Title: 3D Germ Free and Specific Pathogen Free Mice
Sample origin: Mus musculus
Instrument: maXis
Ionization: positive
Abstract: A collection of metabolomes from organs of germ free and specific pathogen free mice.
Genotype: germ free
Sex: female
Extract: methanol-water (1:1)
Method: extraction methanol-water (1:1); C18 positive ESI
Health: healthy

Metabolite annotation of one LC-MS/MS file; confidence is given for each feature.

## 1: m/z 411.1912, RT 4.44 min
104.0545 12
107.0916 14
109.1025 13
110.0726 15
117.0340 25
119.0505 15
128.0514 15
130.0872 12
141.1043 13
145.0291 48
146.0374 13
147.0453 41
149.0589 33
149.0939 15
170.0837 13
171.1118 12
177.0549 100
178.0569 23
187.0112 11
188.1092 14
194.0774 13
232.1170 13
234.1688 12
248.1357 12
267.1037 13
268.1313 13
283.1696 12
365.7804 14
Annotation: Ion C23H27N2O5+, likely [M+H]+ of C23H26N2O5; structure open.
Peaks:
- 117.0340 C8H5O+
- 130.0872 C6H12NO2+
- 145.0291 C9H5O2+
- 149.0589 C9H9O2+
- 170.0837 C11H10N2+•
- 171.1118 C8H15N2O2+
- 177.0549 C10H9O3+
- 232.1170 C10H18NO5+
- 267.1037 C20H13N+•
- 268.1313 C14H20O5+•
- 283.1696 C19H23O2+
Ranked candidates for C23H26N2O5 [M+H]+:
- COc1cc(C=CC(=O)NCCCCNC(=O)C=Cc2ccc(O)cc2)ccc1O 0.38
- Coumaroyl feruloylputrescine, COc1cc(C=CC(=O)N(CCCCN)C(=O)C=Cc2ccc(O)cc2)ccc1O 0.04
- something else 0.58

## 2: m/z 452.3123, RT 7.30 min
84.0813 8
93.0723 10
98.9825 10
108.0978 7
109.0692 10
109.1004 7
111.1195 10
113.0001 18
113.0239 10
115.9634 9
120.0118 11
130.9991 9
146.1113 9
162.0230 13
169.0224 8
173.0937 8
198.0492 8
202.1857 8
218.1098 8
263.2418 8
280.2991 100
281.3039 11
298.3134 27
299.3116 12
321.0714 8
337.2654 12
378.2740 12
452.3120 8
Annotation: Ion formula C22H47NO6P+; adduct and structure open.
Peaks:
- 84.0813 C5H10N+
- 109.1004 C8H13+
- 113.0001 CH6O4P+
- 113.0239 C5H5O3+
- 280.2991 C19H38N+
- 452.3120 precursor

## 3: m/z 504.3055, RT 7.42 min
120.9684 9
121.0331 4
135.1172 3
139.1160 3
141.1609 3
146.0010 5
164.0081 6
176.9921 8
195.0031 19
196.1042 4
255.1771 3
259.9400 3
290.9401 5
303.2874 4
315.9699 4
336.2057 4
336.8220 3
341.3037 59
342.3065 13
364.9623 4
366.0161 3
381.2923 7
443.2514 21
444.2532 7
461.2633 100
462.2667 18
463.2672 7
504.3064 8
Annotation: Tentative: LPE 18:0 (C23H48NO7P, [M+Na]+). The spectrum gives chain length, not branching or attachment site.
Peaks:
- 120.9684 C2H2O4P+
- 146.0010 C4H5NO3P+
- 164.0081 C2H8NNaO4P+
- 176.9921 C3H7NaO5P+
- 195.0031 C3H9NaO6P+
- 341.3037 C21H41O3+
- 443.2514 C21H41NaO6P+ (loss of C2H7NO)
- 461.2633 C21H43NaO7P+ (loss of C2H5N)
- 504.3064 precursor

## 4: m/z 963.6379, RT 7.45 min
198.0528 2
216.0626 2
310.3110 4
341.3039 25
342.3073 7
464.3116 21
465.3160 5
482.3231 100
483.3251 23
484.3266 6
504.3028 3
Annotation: Ion formula C46H97N2O14P2+; adduct and structure open. Class: Glycerophospholipids.
Peaks:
- 341.3039 C21H41O3+
- 464.3116 C23H47NO6P+
- 482.3231 C23H49NO7P+
